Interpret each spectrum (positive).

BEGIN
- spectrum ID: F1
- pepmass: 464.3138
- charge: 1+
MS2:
67.0546|61 [C5H7+]
69.0702|66 [C5H9+]
81.0700|96 [C6H9+]
83.0856|66 [C6H11+]
84.0808|87 [C5H10N+]
95.0855|111 [C7H11+]
98.9841|92 [H4O4P+]
109.1012|55 [C8H13+]
155.0104|148 [C3H8O5P+]
292.2991|1000 [C20H38N+]
293.3024|264
310.3094|564 [C20H40NO+]
311.2570|89 [C19H35O3+]
311.3128|143
390.2770|72 [C20H41NO4P+ (C3H6O2 lost)]
446.3030|263 [C23H45NO5P+ (H2O lost)]
447.3014|68
464.3137|405 [C23H47NO6P+ precursor]
END
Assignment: Ion C23H47NO6P+, likely [M+H]+ of C23H46NO6P; structure open. Likely class: Glycerophospholipids. Estimated probability 0.97. It comes off at 5.3 min.
Ranked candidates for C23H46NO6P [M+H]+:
  13% CCCCCC=CCC=CCCCCCCCCNCCOP(=O)(O)OCC(O)CO (in silico)
  87% something else

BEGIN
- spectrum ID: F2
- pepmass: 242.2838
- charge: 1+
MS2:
57.0703|444 [C4H9+]
58.0737|26
67.0546|37
71.0858|349 [C5H11+]
72.0891|22
79.0543|25
81.0700|48
85.1012|202 [C6H13+]
91.0543|32
93.0698|26
95.0854|26
105.0699|49
116.9719|83
118.9675|42
131.0858|32
145.1010|24
159.1164|23
242.2840|1000 [C16H36N+ precursor]
END
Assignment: The ion is C16H36N+. Likely class: Organonitrogen compounds. Estimated probability 1.00. It comes off at 5.3 min.

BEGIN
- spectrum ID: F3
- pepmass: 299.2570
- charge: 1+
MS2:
67.0546|378 [C5H7+]
69.0702|773 [C5H9+]
71.0858|1000 [C5H11+]
81.0700|592 [C6H9+]
83.0856|712 [C6H11+]
93.0699|395 [C7H9+]
95.0855|599 [C7H11+]
97.1012|664 [C7H13+]
99.0804|872 [C6H11O+]
109.1012|398 [C8H13+]
117.0699|377 [C9H9+]
119.0857|591 [C9H11+]
131.0857|376 [C10H11+]
169.1011|331
185.1327|351
187.1118|466
217.1588|334
283.2046|346
END
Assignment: The ion is C18H35O3+. Estimated probability 0.93. It comes off at 5.3 min.

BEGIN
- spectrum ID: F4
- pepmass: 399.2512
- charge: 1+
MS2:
55.0547|205 [C4H7+]
57.0703|600 [C4H9+]
59.0496|56 [C3H7O+]
60.0812|118
83.0856|286 [C6H11+]
85.0285|1000 [C4H5O2+]
98.9841|126 [H4O4P+]
101.0961|380 [C6H13O+]
124.9999|69 [C2H6O4P+]
143.0105|132 [C2H8O5P+]
184.0734|272 [C9H12O4+•]
199.0732|786 [C6H16O5P+]
200.0769|65
264.2680|140
299.1608|303 [C12H28O6P+]
341.1786|76
359.1898|65
399.2510|55 [C18H40O7P+ precursor]
END
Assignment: C18H39O7P, seen as [M+H]+; assigned to Tri(butoxyethyl)phosphate, CCCCOCCOP(=O)(OCCOCCCC)OCCOCCCC. Estimated probability 0.92. It comes off at 5.3 min.
Ranked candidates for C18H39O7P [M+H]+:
  92% Tri(butoxyethyl)phosphate, CCCCOCCOP(=O)(OCCOCCCC)OCCOCCCC
  8% something else

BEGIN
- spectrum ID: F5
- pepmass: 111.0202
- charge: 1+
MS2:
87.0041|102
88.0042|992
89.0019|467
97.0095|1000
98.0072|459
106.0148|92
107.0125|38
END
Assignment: No confident match or formula. It comes off at 5.4 min.

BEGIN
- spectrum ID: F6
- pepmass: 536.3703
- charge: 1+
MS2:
60.0812|48 [C3H10N+]
86.0964|165 [C5H12N+]
104.1070|788 [C5H14NO+]
105.1103|41
125.0000|59 [C2H6O4P+]
184.0735|1000 [C5H15NO4P+]
185.0771|59
518.3616|41 [C27H53NO6P+ (H2O lost)]
536.3722|135 [C27H55NO7P+ precursor]
END
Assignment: LPC 19:1, C27H54NO7P, [M+H]+; lysophosphatidylcholine by its class-specific fragments. It comes off at 5.4 min.

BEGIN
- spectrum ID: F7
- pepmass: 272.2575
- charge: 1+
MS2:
57.0703|274 [C4H9+]
62.0604|293 [C2H8NO+]
71.0858|213 [C5H11+]
72.0446|257 [C3H6NO+]
85.1012|140 [C6H13+]
90.0550|112 [C3H8NO2+]
95.0856|41 [C7H11+]
101.0598|46 [C5H9O2+]
111.0442|43
129.0547|55
147.0655|53
226.2529|44 [C15H32N+ (CH2O2 lost)]
244.2631|932 [C15H34NO+ (CO lost)]
245.2666|177
254.2475|343 [C16H32NO+ (H2O lost)]
255.1741|89
255.2516|72
272.2578|1000 [C16H34NO2+ precursor]
END
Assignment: The ion is C16H34NO2+. Estimated probability 1.00. It comes off at 5.4 min.

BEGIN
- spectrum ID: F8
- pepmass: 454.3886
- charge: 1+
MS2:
57.0704|47 [C4H9+]
60.0812|124 [C3H10N+]
71.0858|34
85.0285|1000 [C4H5O2+]
86.0319|35
89.0596|47
95.0855|32
144.1020|36
184.0732|45
313.2726|85 [C19H37O3+]
397.3313|34
454.3889|341 [C27H52NO4+ precursor]
END
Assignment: [M+H]+ of CAR 20:1, C27H51NO4 (rule-based lipid annotation). It comes off at 5.4 min.

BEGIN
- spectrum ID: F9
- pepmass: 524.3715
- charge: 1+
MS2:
60.0811|49 [C3H10N+]
86.0964|181 [C5H12N+]
104.1069|924 [C5H14NO+]
105.1102|53
124.9998|65 [C2H6O4P+]
184.0733|1000 [C5H15NO4P+]
185.0768|60
506.3605|44 [C26H53NO6P+ (H2O lost)]
524.3714|144 [C26H55NO7P+ precursor]
END
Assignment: [M+H]+ of LPC 18:0, C26H54NO7P (rule-based lipid annotation). Branching and the place of the chain on the backbone are not determined. It comes off at 5.5 min.

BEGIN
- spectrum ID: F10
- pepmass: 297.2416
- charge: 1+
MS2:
57.0703|415 [C4H9+]
67.0546|517 [C5H7+]
69.0702|689 [C5H9+]
71.0858|401 [C5H11+]
81.0700|905 [C6H9+]
83.0856|671 [C6H11+]
93.0699|312 [C7H9+]
95.0855|1000 [C7H11+]
97.1012|569 [C7H13+]
107.0856|368 [C8H11+]
109.1012|661 [C8H13+]
121.1012|508 [C9H13+]
123.1169|350 [C9H15+]
135.1170|497 [C10H15+]
149.1325|264 [C11H17+]
183.1381|328 [C11H19O2+]
233.2263|293 [C17H29+ (CH2O2 + H2O lost)]
279.2317|527 [C18H31O2+ (H2O lost)]
END
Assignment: The ion is C18H33O3+. Estimated probability 0.99. It comes off at 5.5 min.

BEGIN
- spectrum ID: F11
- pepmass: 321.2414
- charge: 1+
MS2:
57.0704|746 [C4H9+]
67.0546|558 [C5H7+]
69.0702|676 [C5H9+]
71.0858|745 [C5H11+]
79.0544|437 [C6H7+]
81.0700|1000 [C6H9+]
93.0699|665 [C7H9+]
95.0855|711 [C7H11+]
105.0700|389 [C8H9+]
107.0855|482 [C8H11+]
109.1012|391 [C8H13+]
121.1013|497 [C9H13+]
139.1120|450 [C9H15O+]
163.1117|626 [C11H15O+]
207.1745|489 [C14H23O+]
303.2311|495 [C20H31O2+ (H2O lost)]
305.2473|547
321.2404|744 [C20H33O3+ precursor]
END
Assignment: The ion is C20H33O3+. Possibly formed in the source. Estimated probability 1.00. It comes off at 5.5 min.

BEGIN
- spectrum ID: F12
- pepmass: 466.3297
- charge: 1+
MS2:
57.0703|143 [C4H9+]
71.0858|126 [C5H11+]
81.0699|68 [C6H9+]
84.0808|121 [C5H10N+]
85.1012|82 [C6H13+]
89.0597|105
95.0855|101 [C7H11+]
98.9841|170 [H4O4P+]
155.0104|483 [C3H8O5P+]
183.0421|146 [C5H12O5P+]
184.0736|69 [C5H15NO4P+]
294.3147|1000 [C20H40N+]
295.3180|271
312.3250|444 [C20H42NO+]
313.2730|430 [C19H37O3+]
313.3275|114
448.3180|211 [C23H47NO5P+ (H2O lost)]
466.3292|337 [C23H49NO6P+ precursor]
END
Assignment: Ion C23H49NO6P+, likely [M+H]+ of C23H48NO6P; structure open. Estimated probability 0.91. It comes off at 5.5 min.

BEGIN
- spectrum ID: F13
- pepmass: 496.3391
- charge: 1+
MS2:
60.0812|38
86.0964|149 [C5H12N+]
89.0597|31
104.1070|741 [C5H14NO+]
105.1103|45
124.9999|56 [C2H6O4P+]
184.0735|1000 [C5H15NO4P+]
185.0770|63
325.2728|37
478.3292|55 [C24H49NO6P+ (H2O lost)]
496.3399|159 [C24H51NO7P+ precursor]
END
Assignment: Fragments are those of a lysophosphatidylcholine. Mass fits LPC 16:0, C24H50NO7P, as [M+H]+. The spectrum gives chain length, not branching or attachment site. It comes off at 5.5 min.

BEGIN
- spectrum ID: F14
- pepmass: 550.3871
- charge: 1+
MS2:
60.0812|44 [C3H10N+]
86.0965|159 [C5H12N+]
104.1070|830 [C5H14NO+]
105.1103|44
124.9999|48 [C2H6O4P+]
184.0735|1000 [C5H15NO4P+]
185.0770|49
532.3763|47 [C28H55NO6P+ (H2O lost)]
550.3872|138 [C28H57NO7P+ precursor]
END
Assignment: LPC 20:1, C28H56NO7P, [M+H]+; lysophosphatidylcholine by its class-specific fragments. Double-bond position and branching are not determined. It comes off at 5.5 min.

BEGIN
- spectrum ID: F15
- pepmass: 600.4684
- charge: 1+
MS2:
57.0703|268 [C4H9+]
71.0858|250 [C5H11+]
73.0651|77 [C4H9O+]
85.1012|177 [C6H13+]
87.0441|50 [C4H7O2+]
89.0597|1000 [C4H9O2+]
90.0630|41
97.1013|52 [C7H13+]
117.0910|69 [C6H13O2+]
133.0861|519 [C6H13O3+]
134.0894|40
177.1122|182 [C8H17O4+]
184.0760|48
257.2466|52 [C16H33O2+]
339.2891|50
340.2928|86
447.3481|49
583.4418|40 [C30H63O10+ (NH3 lost)]
END
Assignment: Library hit: Polidocanol; C30H62O10; [M+NH4]+; CCCCCCCCCCCCOCCOCCOCCOCCOCCOCCOCCOCCOCCO. Branching and double-bond position are not determined by this spectrum. It comes off at 5.5 min.

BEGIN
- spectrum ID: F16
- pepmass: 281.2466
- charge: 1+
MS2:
55.0547|363 [C4H7+]
57.0704|713 [C4H9+]
67.0546|417 [C5H7+]
69.0702|979 [C5H9+]
71.0858|588 [C5H11+]
81.0700|849 [C6H9+]
83.0856|987 [C6H11+]
85.1012|264 [C6H13+]
93.0699|219 [C7H9+]
95.0855|1000 [C7H11+]
97.1012|895 [C7H13+]
107.0855|237 [C8H11+]
109.1013|664 [C8H13+]
111.1168|319 [C8H15+]
121.1013|240 [C9H13+]
123.1169|323 [C9H15+]
149.1325|222 [C11H17+]
253.0967|377
END
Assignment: The ion is C18H33O2+. Estimated probability 1.00. It comes off at 5.5 min.

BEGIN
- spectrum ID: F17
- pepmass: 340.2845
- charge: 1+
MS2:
57.0703|92 [C4H9+]
60.0448|246 [C2H6NO+]
69.0702|195 [C5H9+]
71.0858|125 [C5H11+]
81.0700|91 [C6H9+]
83.0856|121 [C6H11+]
95.0855|91 [C7H11+]
97.1012|106 [C7H13+]
101.0598|69 [C5H9O2+]
109.1012|63 [C8H13+]
111.0441|80 [C6H7O2+]
129.0547|110 [C6H9O3+]
147.0652|85
280.2629|250 [C18H34NO+ (C2H4O2 lost)]
281.2664|61
298.2732|471 [C18H36NO2+ (C2H2O lost)]
299.2768|116
340.2845|1000 [C20H38NO3+ precursor]
END
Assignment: Ion C20H38NO3+, likely [M+H]+ of C20H37NO3; structure open. Estimated probability 0.79. It comes off at 5.5 min.

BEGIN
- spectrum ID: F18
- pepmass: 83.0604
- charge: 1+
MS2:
56.0500|1000 [C3H6N+ (HCN lost)]
57.0533|41
83.0605|498 [C4H7N2+ precursor]
END
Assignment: Ion C4H7N2+, likely [M+H]+ of C4H6N2; structure open. Estimated probability 0.95. It comes off at 5.6 min.
Ranked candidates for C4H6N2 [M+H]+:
  39% Fomepizole, Cc1cn[nH]c1
  9% 4-methylimidazole, Cc1cnc[nH]1
  52% something else

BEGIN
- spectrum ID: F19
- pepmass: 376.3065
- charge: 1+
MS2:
55.0547|55 [C4H7+]
57.0704|234 [C4H9+]
69.0702|108 [C5H9+]
71.0858|471 [C5H11+]
83.0491|71 [C5H7O+]
85.1012|293 [C6H13+]
89.0597|72
101.0597|521 [C5H9O2+]
111.0441|581 [C6H7O2+]
129.0547|940 [C6H9O3+]
130.0583|72
147.0653|1000 [C6H11O4+]
148.0685|89
215.1277|335
255.1949|244
273.2047|60 [C15H29O4+]
341.2683|564 [C20H37O4+ (H2O + NH3 lost)]
342.2719|164
END
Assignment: Ion C20H42NO5+, likely [M+NH4]+ of C20H38O5; structure open. Estimated probability 0.99. It comes off at 5.6 min.

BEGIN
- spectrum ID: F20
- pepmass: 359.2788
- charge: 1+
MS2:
55.0547|120 [C4H7+]
57.0703|247 [C4H9+]
69.0702|162 [C5H9+]
71.0858|503 [C5H11+]
81.0700|63 [C6H9+]
83.0492|112 [C5H7O+]
85.1012|300 [C6H13+]
95.0856|71 [C7H11+]
101.0597|748 [C5H9O2+]
111.0441|650 [C6H7O2+]
129.0547|1000 [C6H9O3+]
130.0581|66
147.0653|909 [C6H11O4+]
148.0686|75
215.1278|185 [C11H19O4+]
255.1950|77 [C15H27O3+]
341.2685|215 [C20H37O4+ (H2O lost)]
342.2717|66
END
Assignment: Ion C20H39O5+, likely [M+H]+ of C20H38O5; structure open. Estimated probability 1.00. It comes off at 5.6 min.

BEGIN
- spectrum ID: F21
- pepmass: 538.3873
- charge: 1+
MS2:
60.0812|47 [C3H10N+]
86.0964|161 [C5H12N+]
104.1070|834 [C5H14NO+]
105.1103|45
125.0000|55 [C2H6O4P+]
184.0735|1000 [C5H15NO4P+]
185.0769|55
520.3770|39
538.3871|135 [C27H57NO7P+ precursor]
END
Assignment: [M+H]+ of LPC 19:0, C27H56NO7P (rule-based lipid annotation). It comes off at 5.6 min.

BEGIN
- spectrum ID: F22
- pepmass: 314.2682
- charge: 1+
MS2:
57.0703|200 [C4H9+]
67.0545|43 [C5H7+]
69.0702|49 [C5H9+]
71.0858|195 [C5H11+]
76.0395|1000 [C2H6NO2+]
81.0700|92 [C6H9+]
83.0856|91 [C6H11+]
85.1012|116 [C6H13+]
95.0855|151 [C7H11+]
97.1011|54 [C7H13+]
109.1013|89 [C8H13+]
123.1185|43
239.2367|41
END
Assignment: C18H35NO3, seen as [M+H]+. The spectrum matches N-palmitoylglycine, CCCCCCCCCCCCCCCC(=O)NCC(=O)O (MSI level 2). The spectrum does not place double bonds or branches. It comes off at 5.6 min.

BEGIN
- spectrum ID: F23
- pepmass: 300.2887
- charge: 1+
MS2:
57.0703|88 [C4H9+]
62.0604|1000 [C2H8NO+]
71.0858|76 [C5H11+]
81.0699|45 [C6H9+]
83.0856|37 [C6H11+]
85.1012|44 [C6H13+]
95.0855|63 [C7H11+]
109.1012|37 [C8H13+]
180.0809|34
272.2943|36
282.2783|52 [C18H36NO+ (H2O lost)]
283.2610|105 [C18H35O2+ (NH3 lost)]
284.2657|35
300.2888|213 [C18H38NO2+ precursor]
END
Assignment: [M+H]+ of Palmitoylethanolamide (C18H37NO2); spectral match. CCCCCCCCCCCCCCCC(=O)NCCO Lipid shorthand: NAE 16:0. Chain isomers are possible. It comes off at 5.6 min.

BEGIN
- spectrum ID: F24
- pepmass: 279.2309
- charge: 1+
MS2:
55.0547|135 [C4H7+]
67.0546|585 [C5H7+]
69.0702|289 [C5H9+]
81.0700|874 [C6H9+]
83.0856|280 [C6H11+]
93.0698|149 [C7H9+]
95.0855|1000 [C7H11+]
97.1011|205 [C7H13+]
107.0855|161 [C8H11+]
109.1012|705 [C8H13+]
121.1013|212 [C9H13+]
123.1168|362 [C9H15+]
135.1170|189 [C10H15+]
137.1327|177 [C10H17+]
149.0232|179
245.2260|236
263.2364|325
279.2311|316 [C18H31O2+ precursor]
END
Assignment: The ion is C18H31O2+. Likely class: Fatty Acyls. Estimated probability 1.00. It comes off at 5.6 min.

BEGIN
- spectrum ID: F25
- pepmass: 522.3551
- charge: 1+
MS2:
60.0812|42 [C3H10N+]
86.0964|170 [C5H12N+]
104.1069|706 [C5H14NO+]
124.9999|58 [C2H6O4P+]
184.0734|1000 [C5H15NO4P+]
185.0769|35
522.3558|62 [C26H53NO7P+ precursor]
END
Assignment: lysophosphatidylcholine; LPC 18:1; C26H52NO7P; [M+H]+. It comes off at 5.6 min.

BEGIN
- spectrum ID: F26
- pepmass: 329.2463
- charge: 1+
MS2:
67.0545|184 [C5H7+]
81.0700|284 [C6H9+]
91.0540|179 [C7H7+]
93.0699|303 [C7H9+]
95.0855|264 [C7H11+]
105.0699|176 [C8H9+]
107.0855|189 [C8H11+]
109.1012|215 [C8H13+]
119.0857|223 [C9H11+]
121.1012|263 [C9H13+]
131.0857|218 [C10H11+]
133.1013|228 [C10H13+]
145.1012|187 [C11H13+]
147.1168|175 [C11H15+]
161.1324|223 [C12H17+]
173.1327|152 [C13H17+]
175.1482|163 [C13H19+]
329.2467|1000 [C22H33O2+ precursor]
END
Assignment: The ion is C22H33O2+. Estimated probability 1.00. It comes off at 5.7 min.

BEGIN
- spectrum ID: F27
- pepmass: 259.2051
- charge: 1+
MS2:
69.0701|210 [C5H9+]
71.0494|269 [C4H7O+]
85.0648|220 [C5H9O+]
95.0854|150 [C7H11+]
111.0805|142 [C7H11O+]
119.0856|421 [C9H11+]
123.1168|231 [C9H15+]
133.1012|227 [C10H13+]
135.0804|239 [C9H11O+]
145.1012|207 [C11H13+]
159.1167|281 [C12H15+]
161.1323|237 [C12H17+ (C6H10O lost)]
171.1167|147 [C13H15+ (C5H12O lost)]
175.1481|1000 [C13H19+ (C5H8O lost)]
176.1520|186
185.1325|155 [C14H17+ (C4H10O lost)]
201.1641|233 [C15H21+ (C3H6O lost)]
259.2050|493 [C18H27O+ precursor]
END
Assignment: The ion is C18H27O+. Estimated probability 1.00. It comes off at 5.7 min.

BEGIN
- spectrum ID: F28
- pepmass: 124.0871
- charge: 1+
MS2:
54.0343|31 [C3H4N+ (C3H6N2 lost)]
56.0499|102 [C3H6N+ (C3H4N2 lost)]
59.0608|30 [C2H7N2+ (C4H3N lost)]
68.0498|59 [C4H6N+ (C2H4N2 lost)]
70.0654|38 [C4H8N+ (C2H2N2 lost)]
80.0496|51 [C5H6N+ (CH4N2 lost)]
81.0448|202 [C4H5N2+ (C2H5N lost)]
82.0526|627
83.0559|61
83.0604|403 [C4H7N2+ (C2H3N lost)]
84.0445|20
85.0761|33 [C4H9N2+ (C2HN lost)]
95.0603|40 [C5H7N2+ (CH3N lost)]
96.0682|66
97.0761|90 [C5H9N2+ (HCN lost)]
107.0604|138 [C6H7N2+ (NH3 lost)]
109.0760|35
124.0871|1000 [C6H10N3+ precursor]
END
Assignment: The ion is C6H10N3+. Estimated probability 1.00. It comes off at 5.7 min.

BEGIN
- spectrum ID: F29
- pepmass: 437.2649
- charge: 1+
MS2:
57.0340|79 [C3H5O+]
57.0703|74 [C4H9+]
67.0545|75 [C5H7+]
69.0702|161 [C5H9+]
81.0700|146 [C6H9+]
83.0856|139 [C6H11+]
95.0854|122 [C7H11+]
97.1012|103 [C7H13+]
98.9841|189 [H4O4P+]
121.1013|112 [C9H13+]
127.0156|172 [C2H8O4P+]
135.1170|88 [C10H15+]
155.0103|350 [C3H8O5P+]
183.0418|861 [C5H12O5P+]
251.0464|330
252.0504|96
311.2571|1000 [C19H35O3+]
312.2604|300
END
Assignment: Ion C21H42O7P+, likely [M+H]+ of C21H41O7P; structure open. Likely class: Glycerophospholipids. Estimated probability 0.97. It comes off at 5.7 min.
Ranked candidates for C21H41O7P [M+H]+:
  20% CCCCCCC=CCCCCCCCC(=O)OCC(O)COP(=O)(O)OCC (in silico)
  80% something else

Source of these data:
Organism or sample type: Mus musculus
Mass spectrometer: Q-Exactive
Preparation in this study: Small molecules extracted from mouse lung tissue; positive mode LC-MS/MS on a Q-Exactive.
Genotype: LDLR knockout
Method: positive mode LC-MS/MS, Q-Exactive
Setting: On counter
Treatment: air control
Latitude and longitude as deposited: 32.84 N, 117.26 W
Material: lung tissue
Time: 4 weeks
Medium: high-fat diet
Title: Mouse Lung Tissue Extract
Repository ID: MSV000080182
